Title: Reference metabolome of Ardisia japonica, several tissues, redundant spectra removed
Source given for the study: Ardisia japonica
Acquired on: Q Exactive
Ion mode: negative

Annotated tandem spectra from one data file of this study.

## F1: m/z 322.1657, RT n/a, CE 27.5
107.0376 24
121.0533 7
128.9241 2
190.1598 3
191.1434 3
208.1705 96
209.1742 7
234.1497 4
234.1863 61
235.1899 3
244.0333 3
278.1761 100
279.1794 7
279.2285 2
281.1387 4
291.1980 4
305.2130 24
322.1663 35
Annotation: Ion formula probably C17H24NO5-. Estimated probability 0.81.
Peak formulas, by exact mass: 322.1663: C17H24NO5- (precursor) | 281.1387: C15H21O5- | 278.1761: C16H24NO3- | 234.1863: C15H24NO- | 208.1705: C13H22NO- | 107.0376: C6H5NO-•

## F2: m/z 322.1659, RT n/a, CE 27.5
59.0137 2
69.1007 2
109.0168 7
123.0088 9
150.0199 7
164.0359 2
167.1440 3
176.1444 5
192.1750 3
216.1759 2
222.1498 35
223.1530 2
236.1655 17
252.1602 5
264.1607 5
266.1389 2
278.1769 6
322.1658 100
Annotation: Likely formula C17H25NO5 ([M-H]-, ion C17H24NO5-). Estimated probability 0.91.
Peak formulas, by exact mass: 322.1658: C17H24NO5- (precursor) | 278.1769: C16H24NO3- | 264.1607: C15H22NO3- | 252.1602: C14H22NO3- | 236.1655: C14H22NO2- | 222.1498: C13H20NO2- | 216.1759: C15H22N- | 192.1750: C13H22N- | 176.1444: C12H18N- | 167.1440: C11H19O- | 164.0359: C8H6NO3- | 150.0199: C7H4NO3- | 109.0168: C5H3NO2-• | 59.0137: C2H3O2-

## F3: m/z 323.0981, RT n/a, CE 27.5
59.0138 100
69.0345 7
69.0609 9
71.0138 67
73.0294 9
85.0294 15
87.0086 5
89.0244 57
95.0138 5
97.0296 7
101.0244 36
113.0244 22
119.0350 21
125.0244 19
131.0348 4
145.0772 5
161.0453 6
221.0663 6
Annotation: Likely formula C12H20O10 ([M-H]-, ion C12H19O10-). Estimated probability 0.95.
Peak formulas, by exact mass: 221.0663: C8H13O7- | 161.0453: C6H9O5- | 131.0348: C5H7O4- | 125.0244: C6H5O3- | 119.0350: C4H7O4- | 113.0244: C5H5O3- | 101.0244: C4H5O3- | 97.0296: C5H5O2- | 95.0138: C5H3O2- | 89.0244: C3H5O3- | 87.0086: C3H3O3- | 85.0294: C4H5O2- | 73.0294: C3H5O2- | 71.0138: C3H3O2- | 69.0345: C4H5O- | 59.0138: C2H3O2-

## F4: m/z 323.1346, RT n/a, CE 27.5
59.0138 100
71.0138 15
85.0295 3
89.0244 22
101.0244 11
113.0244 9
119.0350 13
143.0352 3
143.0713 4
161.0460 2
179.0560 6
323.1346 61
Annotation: Composition C13H23O9-; not identified further. Estimated probability 1.00.
Peak formulas, by exact mass: 323.1346: C13H23O9- (precursor) | 179.0560: C6H11O6- | 143.0713: C7H11O3- | 119.0350: C4H7O4- | 113.0244: C5H5O3- | 101.0244: C4H5O3- | 89.0244: C3H5O3- | 71.0138: C3H3O2- | 59.0138: C2H3O2-

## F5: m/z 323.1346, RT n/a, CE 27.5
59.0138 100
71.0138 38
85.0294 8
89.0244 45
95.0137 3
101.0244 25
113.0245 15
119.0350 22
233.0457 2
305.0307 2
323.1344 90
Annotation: Likely formula C13H24O9 ([M-H]-, ion C13H23O9-). Estimated probability 0.97.
Peak formulas, by exact mass: 323.1344: C13H23O9- (precursor) | 119.0350: C4H7O4- | 113.0245: C5H5O3- | 101.0244: C4H5O3- | 89.0244: C3H5O3- | 85.0294: C4H5O2- | 71.0138: C3H3O2- | 59.0138: C2H3O2-

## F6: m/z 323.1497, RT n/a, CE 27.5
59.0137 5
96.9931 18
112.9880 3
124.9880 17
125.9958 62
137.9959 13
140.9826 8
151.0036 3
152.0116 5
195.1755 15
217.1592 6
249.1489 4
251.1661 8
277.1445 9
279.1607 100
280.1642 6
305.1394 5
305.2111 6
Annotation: Composition C17H23O6-; not identified further. Estimated probability 1.00.
Peak formulas, by exact mass: 305.1394: C17H21O5- | 279.1607: C16H23O4- | 277.1445: C16H21O4- | 251.1661: C15H23O3- | 217.1592: C15H21O- | 96.9931: C4HO3- | 59.0137: C2H3O2-

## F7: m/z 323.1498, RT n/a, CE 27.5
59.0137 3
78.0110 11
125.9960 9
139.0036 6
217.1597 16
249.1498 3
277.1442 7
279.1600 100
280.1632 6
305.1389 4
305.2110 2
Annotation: Composition C17H23O6-; not identified further. Estimated probability 1.00.
Peak formulas, by exact mass: 305.1389: C17H21O5- | 279.1600: C16H23O4- | 277.1442: C16H21O4- | 217.1597: C15H21O-

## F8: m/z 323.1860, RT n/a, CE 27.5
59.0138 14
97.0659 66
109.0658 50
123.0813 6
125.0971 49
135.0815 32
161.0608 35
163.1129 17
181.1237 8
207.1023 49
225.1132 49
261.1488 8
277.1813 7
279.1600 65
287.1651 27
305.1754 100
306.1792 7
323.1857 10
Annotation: Composition C18H27O5-; not identified further. Estimated probability 1.00.
Peak formulas, by exact mass: 323.1857: C18H27O5- (precursor) | 305.1754: C18H25O4- | 287.1651: C18H23O3- | 279.1600: C16H23O4- | 277.1813: C17H25O3- | 261.1488: C16H21O3- | 225.1132: C12H17O4- | 207.1023: C12H15O3- | 181.1237: C11H17O2- | 163.1129: C11H15O- | 161.0608: C10H9O2- | 135.0815: C9H11O- | 125.0971: C8H13O- | 123.0813: C8H11O- | 109.0658: C7H9O- | 97.0659: C6H9O- | 59.0138: C2H3O2-

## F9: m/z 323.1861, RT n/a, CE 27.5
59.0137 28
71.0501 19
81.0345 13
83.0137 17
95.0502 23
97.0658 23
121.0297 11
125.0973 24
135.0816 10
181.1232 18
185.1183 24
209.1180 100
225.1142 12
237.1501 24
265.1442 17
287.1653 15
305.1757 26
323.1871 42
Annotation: Composition C18H27O5-; not identified further. Estimated probability 1.00.
Peak formulas, by exact mass: 323.1871: C18H27O5- (precursor) | 305.1757: C18H25O4- | 287.1653: C18H23O3- | 265.1442: C15H21O4- | 237.1501: C14H21O3- | 225.1142: C12H17O4- | 209.1180: C12H17O3- | 185.1183: C10H17O3- | 181.1232: C11H17O2- | 135.0816: C9H11O- | 125.0973: C8H13O- | 121.0297: C7H5O2- | 97.0658: C6H9O- | 95.0502: C6H7O- | 83.0137: C4H3O2- | 81.0345: C5H5O- | 71.0501: C4H7O- | 59.0137: C2H3O2-

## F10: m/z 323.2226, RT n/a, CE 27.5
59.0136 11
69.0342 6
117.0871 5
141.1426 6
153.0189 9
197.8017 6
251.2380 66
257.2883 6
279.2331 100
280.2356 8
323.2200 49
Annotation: Likely formula C19H32O4 ([M-H]-, ion C19H31O4-). Estimated probability 0.99.
Chance of each structure for C19H32O4 [M-H]-: Protolichesterinic acid, C=C1C(=O)OC(CCCCCCCCCCCCC)C1C(=O)O, p=0.35 | 5-oxo-4-propan-2-ylidene-2-undecyloxolane-3-carboxylic acid, CCCCCCCCCCCC1OC(=O)C(=C(C)C)C1C(=O)O, p=0.05 | not listed, p=0.60
Peak formulas, by exact mass: 323.2200: C19H31O4- (precursor) | 279.2331: C18H31O2- | 251.2380: C17H31O- | 153.0189: C7H5O4- | 69.0342: C4H5O- | 59.0136: C2H3O2-

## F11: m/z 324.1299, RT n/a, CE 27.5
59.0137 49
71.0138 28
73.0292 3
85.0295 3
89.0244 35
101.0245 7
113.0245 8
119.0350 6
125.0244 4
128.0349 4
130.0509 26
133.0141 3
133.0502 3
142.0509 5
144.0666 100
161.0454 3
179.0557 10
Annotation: Composition C12H22NO9-; not identified further. Estimated probability 0.94.
Peak formulas, by exact mass: 179.0557: C6H11O6- | 144.0666: C6H10NO3- | 142.0509: C6H8NO3- | 130.0509: C5H8NO3- | 125.0244: C6H5O3- | 119.0350: C4H7O4- | 113.0245: C5H5O3- | 101.0245: C4H5O3- | 89.0244: C3H5O3- | 71.0138: C3H3O2- | 59.0137: C2H3O2-

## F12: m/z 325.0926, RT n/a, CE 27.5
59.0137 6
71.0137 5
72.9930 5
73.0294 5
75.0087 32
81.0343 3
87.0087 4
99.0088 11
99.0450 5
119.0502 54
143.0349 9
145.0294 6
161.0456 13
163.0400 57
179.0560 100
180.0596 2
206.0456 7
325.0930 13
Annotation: Likely formula C15H18O8 ([M-H]-, ion C15H17O8-). Estimated probability 1.00.
Peak formulas, by exact mass: 325.0930: C15H17O8- (precursor) | 179.0560: C6H11O6- | 163.0400: C9H7O3- | 161.0456: C6H9O5- | 145.0294: C9H5O2- | 143.0349: C6H7O4- | 119.0502: C8H7O- | 99.0450: C5H7O2- | 99.0088: C4H3O3- | 75.0087: C2H3O3- | 73.0294: C3H5O2- | 72.9930: C2HO3- | 71.0137: C3H3O2- | 59.0137: C2H3O2-

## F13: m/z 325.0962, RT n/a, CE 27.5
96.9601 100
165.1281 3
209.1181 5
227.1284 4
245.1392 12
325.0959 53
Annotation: Composition C12H21O8S-; not identified further. Estimated probability 0.99.
Peak formulas, by exact mass: 325.0959: C12H21O8S- (precursor) | 245.1392: C12H21O5- | 227.1284: C12H19O4- | 96.9601: HO4S-

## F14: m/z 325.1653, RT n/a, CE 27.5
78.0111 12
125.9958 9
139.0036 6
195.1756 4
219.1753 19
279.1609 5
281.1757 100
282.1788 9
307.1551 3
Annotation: Likely formula C17H26O6 ([M-H]-, ion C17H25O6-). Estimated probability 0.93.
Peak formulas, by exact mass: 281.1757: C16H25O4- | 279.1609: C16H23O4- | 219.1753: C15H23O-

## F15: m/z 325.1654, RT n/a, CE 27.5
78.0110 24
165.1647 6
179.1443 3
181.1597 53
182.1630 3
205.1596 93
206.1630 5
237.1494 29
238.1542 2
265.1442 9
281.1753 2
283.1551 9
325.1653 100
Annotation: Ion formula probably C17H25O6-. Estimated probability 0.84.
Peak formulas, by exact mass: 325.1653: C17H25O6- (precursor) | 283.1551: C15H23O5- | 265.1442: C15H21O4- | 237.1494: C14H21O3- | 205.1596: C14H21O- | 181.1597: C12H21O- | 165.1647: C12H21-

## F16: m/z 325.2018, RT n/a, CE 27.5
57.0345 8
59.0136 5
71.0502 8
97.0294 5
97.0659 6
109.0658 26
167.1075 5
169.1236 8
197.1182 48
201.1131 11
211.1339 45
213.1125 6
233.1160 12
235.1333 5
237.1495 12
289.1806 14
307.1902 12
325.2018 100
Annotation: Composition C18H29O5-; not identified further. Estimated probability 1.00.
Peak formulas, by exact mass: 325.2018: C18H29O5- (precursor) | 289.1806: C18H25O3- | 237.1495: C14H21O3- | 235.1333: C14H19O3- | 213.1125: C11H17O4- | 211.1339: C12H19O3- | 201.1131: C10H17O4- | 197.1182: C11H17O3- | 169.1236: C10H17O2- | 167.1075: C10H15O2- | 109.0658: C7H9O- | 97.0659: C6H9O- | 97.0294: C5H5O2- | 71.0502: C4H7O- | 59.0136: C2H3O2- | 57.0345: C3H5O-

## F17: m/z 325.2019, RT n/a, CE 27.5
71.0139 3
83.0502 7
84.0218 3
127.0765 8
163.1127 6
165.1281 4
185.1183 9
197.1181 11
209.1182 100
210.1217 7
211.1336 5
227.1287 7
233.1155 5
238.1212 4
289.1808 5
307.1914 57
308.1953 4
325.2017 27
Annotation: Composition C18H29O5-; not identified further. Estimated probability 1.00.
Peak formulas, by exact mass: 325.2017: C18H29O5- (precursor) | 307.1914: C18H27O4- | 289.1808: C18H25O3- | 227.1287: C12H19O4- | 211.1336: C12H19O3- | 209.1182: C12H17O3- | 197.1181: C11H17O3- | 185.1183: C10H17O3- | 165.1281: C11H17O- | 163.1127: C11H15O- | 127.0765: C7H11O2- | 83.0502: C5H7O-

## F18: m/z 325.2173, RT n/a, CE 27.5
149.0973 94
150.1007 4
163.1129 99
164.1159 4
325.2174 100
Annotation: Likely formula C22H30O2 ([M-H]-, ion C22H29O2-). Estimated probability 1.00.
Chance of each structure for C22H30O2 [M-H]-: Cc1cc(Cc2cc(C)cc(C(C)(C)C)c2O)c(O)c(C(C)C)c1, p=0.19 | Cc1cc(Cc2cccc(C(C)(C)C)c2O)c(O)c(C(C)(C)C)c1, p=0.05 | Cc1cc(Cc2cc(C(C)(C)C)ccc2O)c(O)c(C(C)(C)C)c1, p=0.04 | Cc1cc(O)c(C(C)C)cc1Cc1cc(C(C)(C)C)c(O)cc1C, p=0.03 | Cc1cc(C(C)(C)C)cc(Cc2cc(C(C)(C)C)ccc2O)c1O (in silico), p=0.03 | not listed, p=0.66
Peak formulas, by exact mass: 325.2174: C22H29O2- (precursor) | 163.1129: C11H15O- | 149.0973: C10H13O-

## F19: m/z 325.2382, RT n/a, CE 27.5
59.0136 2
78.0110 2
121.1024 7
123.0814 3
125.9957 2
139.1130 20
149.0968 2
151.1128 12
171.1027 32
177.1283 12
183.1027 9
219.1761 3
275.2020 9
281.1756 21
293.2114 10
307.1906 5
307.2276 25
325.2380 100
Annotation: Likely formula C19H34O4 ([M-H]-, ion C19H33O4-). Estimated probability 0.94.
Peak formulas, by exact mass: 325.2380: C19H33O4- (precursor) | 307.2276: C19H31O3- | 293.2114: C18H29O3- | 281.1756: C16H25O4- | 275.2020: C18H27O2- | 219.1761: C15H23O- | 183.1027: C10H15O3- | 177.1283: C12H17O- | 171.1027: C9H15O3- | 151.1128: C10H15O- | 149.0968: C10H13O- | 139.1130: C9H15O- | 123.0814: C8H11O- | 121.1024: C9H13- | 59.0136: C2H3O2-

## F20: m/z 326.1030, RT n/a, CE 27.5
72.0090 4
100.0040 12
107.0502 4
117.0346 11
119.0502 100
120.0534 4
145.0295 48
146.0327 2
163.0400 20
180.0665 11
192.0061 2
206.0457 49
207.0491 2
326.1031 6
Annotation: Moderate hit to N-Coumaroyltyrosine, O=C(C=Cc1ccc(O)cc1)NC(Cc1ccc(O)cc1)C(=O)O; C18H17NO5 as [M-H]-. The formula is firmer than the structure. Belongs to Organic acids and derivatives > Carboxylic acids and derivatives.
Peak formulas, by exact mass: 326.1031: C18H16NO5- (precursor) | 206.0457: C10H8NO4- | 180.0665: C9H10NO3- | 163.0400: C9H7O3- | 145.0295: C9H5O2- | 119.0502: C8H7O- | 117.0346: C8H5O- | 107.0502: C7H7O- | 100.0040: C3H2NO3- | 72.0090: C2H2NO2-

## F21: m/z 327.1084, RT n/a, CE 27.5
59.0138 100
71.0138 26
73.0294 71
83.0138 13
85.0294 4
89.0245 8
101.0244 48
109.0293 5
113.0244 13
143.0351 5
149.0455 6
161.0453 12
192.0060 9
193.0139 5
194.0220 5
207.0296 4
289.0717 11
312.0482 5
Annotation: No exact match. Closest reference: Mannitol, OCC(O)C(O)C(O)C(O)CO ([M-H]- 181.0718), shifted by +146.0368 (+C9H6O2). Formula C15H20O8, [M-H]-. Treat the relationship as a lead only.
Peak formulas, by exact mass: 161.0453: C6H9O5- | 149.0455: C5H9O5- | 143.0351: C6H7O4- | 113.0244: C5H5O3- | 101.0244: C4H5O3- | 89.0245: C3H5O3- | 85.0294: C4H5O2- | 83.0138: C4H3O2- | 73.0294: C3H5O2- | 71.0138: C3H3O2- | 59.0138: C2H3O2-

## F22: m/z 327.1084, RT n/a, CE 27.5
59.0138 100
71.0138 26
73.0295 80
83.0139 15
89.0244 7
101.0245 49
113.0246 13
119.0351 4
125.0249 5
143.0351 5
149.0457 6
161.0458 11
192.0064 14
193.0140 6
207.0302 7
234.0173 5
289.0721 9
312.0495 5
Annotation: Likely formula C15H20O8 ([M-H]-, ion C15H19O8-). Estimated probability 0.96.
Peak formulas, by exact mass: 207.0302: C10H7O5- | 193.0140: C9H5O5- | 161.0458: C6H9O5- | 149.0457: C5H9O5- | 143.0351: C6H7O4- | 125.0249: C6H5O3- | 119.0351: C4H7O4- | 113.0246: C5H5O3- | 101.0245: C4H5O3- | 89.0244: C3H5O3- | 83.0139: C4H3O2- | 73.0295: C3H5O2- | 71.0138: C3H3O2- | 59.0138: C2H3O2-

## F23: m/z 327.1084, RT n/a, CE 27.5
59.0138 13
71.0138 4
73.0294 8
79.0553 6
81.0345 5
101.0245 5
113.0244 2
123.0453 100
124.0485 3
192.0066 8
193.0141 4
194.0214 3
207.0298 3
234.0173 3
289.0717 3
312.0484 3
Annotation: Likely formula C15H20O8 ([M-H]-, ion C15H19O8-). Likely class: Organooxygen compounds. Estimated probability 0.92.
Chance of each structure for C15H20O8 [M-H]-: CC(=O)OCC1OC(Oc2cc(C)cc(O)c2)C(O)C(O)C1O (in silico), p=0.13 | not listed, p=0.87
Peak formulas, by exact mass: 193.0141: C9H5O5- | 123.0453: C7H7O2- | 101.0245: C4H5O3- | 81.0345: C5H5O- | 79.0553: C6H7- | 73.0294: C3H5O2- | 59.0138: C2H3O2-

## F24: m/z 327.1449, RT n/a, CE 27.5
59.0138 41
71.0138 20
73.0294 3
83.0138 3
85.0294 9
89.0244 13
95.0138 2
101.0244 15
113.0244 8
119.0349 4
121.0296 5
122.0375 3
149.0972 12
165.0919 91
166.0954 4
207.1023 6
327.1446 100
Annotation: Likely formula C16H24O7 ([M-H]-, ion C16H23O7-). Likely class: Fatty Acyls. Estimated probability 0.99.
Chance of each structure for C16H24O7 [M-H]-: Rhododendrin, CC(CCc1ccc(O)cc1)OC1OC(CO)C(O)C(O)C1O, p=0.48 | not listed, p=0.52
Peak formulas, by exact mass: 327.1446: C16H23O7- (precursor) | 207.1023: C12H15O3- | 165.0919: C10H13O2- | 149.0972: C10H13O- | 121.0296: C7H5O2- | 119.0349: C4H7O4- | 113.0244: C5H5O3- | 101.0244: C4H5O3- | 89.0244: C3H5O3- | 85.0294: C4H5O2- | 71.0138: C3H3O2- | 59.0138: C2H3O2-

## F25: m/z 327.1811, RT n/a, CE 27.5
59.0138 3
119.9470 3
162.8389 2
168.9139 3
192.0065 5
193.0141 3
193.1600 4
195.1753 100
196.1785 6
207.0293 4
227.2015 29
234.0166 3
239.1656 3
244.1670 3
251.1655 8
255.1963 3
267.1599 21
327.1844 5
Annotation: Composition C17H27O6-; not identified further. Estimated probability 0.96.
Peak formulas, by exact mass: 327.1844: C17H27O6- (precursor) | 267.1599: C15H23O4- | 251.1655: C15H23O3- | 227.2015: C14H27O2- | 195.1753: C13H23O-

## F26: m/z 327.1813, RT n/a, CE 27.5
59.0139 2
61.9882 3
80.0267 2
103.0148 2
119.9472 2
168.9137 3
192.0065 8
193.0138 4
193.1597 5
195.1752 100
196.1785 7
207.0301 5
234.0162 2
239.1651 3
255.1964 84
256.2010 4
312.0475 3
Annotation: Composition C17H27O6-; not identified further. Estimated probability 0.96.
Peak formulas, by exact mass: 255.1964: C15H27O3- | 195.1752: C13H23O- | 193.1597: C13H21O-

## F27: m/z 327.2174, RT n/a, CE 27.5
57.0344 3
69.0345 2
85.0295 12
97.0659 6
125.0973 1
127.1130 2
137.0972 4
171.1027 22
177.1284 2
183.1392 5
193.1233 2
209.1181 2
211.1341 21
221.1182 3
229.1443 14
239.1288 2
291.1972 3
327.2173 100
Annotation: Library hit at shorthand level: FA 18:2;O3 | C18H32O5 | [M-H]-. The places of the oxygens and of any double bond are not determined. Compound class: fatty acid.
Peak formulas, by exact mass: 327.2173: C18H31O5- (precursor) | 291.1972: C18H27O3- | 239.1288: C13H19O4- | 229.1443: C12H21O4- | 211.1341: C12H19O3- | 209.1181: C12H17O3- | 193.1233: C12H17O2- | 183.1392: C11H19O2- | 177.1284: C12H17O- | 171.1027: C9H15O3- | 127.1130: C8H15O- | 97.0659: C6H9O- | 85.0295: C4H5O2- | 57.0344: C3H5O-

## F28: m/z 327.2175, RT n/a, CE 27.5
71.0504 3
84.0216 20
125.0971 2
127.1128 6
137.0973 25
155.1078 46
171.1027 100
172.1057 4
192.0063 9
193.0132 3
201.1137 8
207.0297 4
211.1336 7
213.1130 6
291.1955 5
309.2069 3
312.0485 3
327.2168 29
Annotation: Composition C18H31O5-; not identified further. Estimated probability 1.00.
Peak formulas, by exact mass: 327.2168: C18H31O5- (precursor) | 213.1130: C11H17O4- | 211.1336: C12H19O3- | 201.1137: C10H17O4- | 171.1027: C9H15O3- | 155.1078: C9H15O2- | 137.0973: C9H13O- | 127.1128: C8H15O-

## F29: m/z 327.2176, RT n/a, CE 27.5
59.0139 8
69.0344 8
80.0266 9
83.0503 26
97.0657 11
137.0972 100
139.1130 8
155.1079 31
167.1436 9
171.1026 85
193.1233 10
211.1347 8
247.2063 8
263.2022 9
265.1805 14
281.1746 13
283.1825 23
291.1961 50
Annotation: Composition C18H31O5-; not identified further. Estimated probability 1.00.
Peak formulas, by exact mass: 291.1961: C18H27O3- | 265.1805: C16H25O3- | 263.2022: C17H27O2- | 247.2063: C17H27O- | 211.1347: C12H19O3- | 193.1233: C12H17O2- | 171.1026: C9H15O3- | 167.1436: C11H19O- | 155.1079: C9H15O2- | 139.1130: C9H15O- | 137.0972: C9H13O- | 97.0657: C6H9O- | 83.0503: C5H7O- | 69.0344: C4H5O- | 59.0139: C2H3O2-
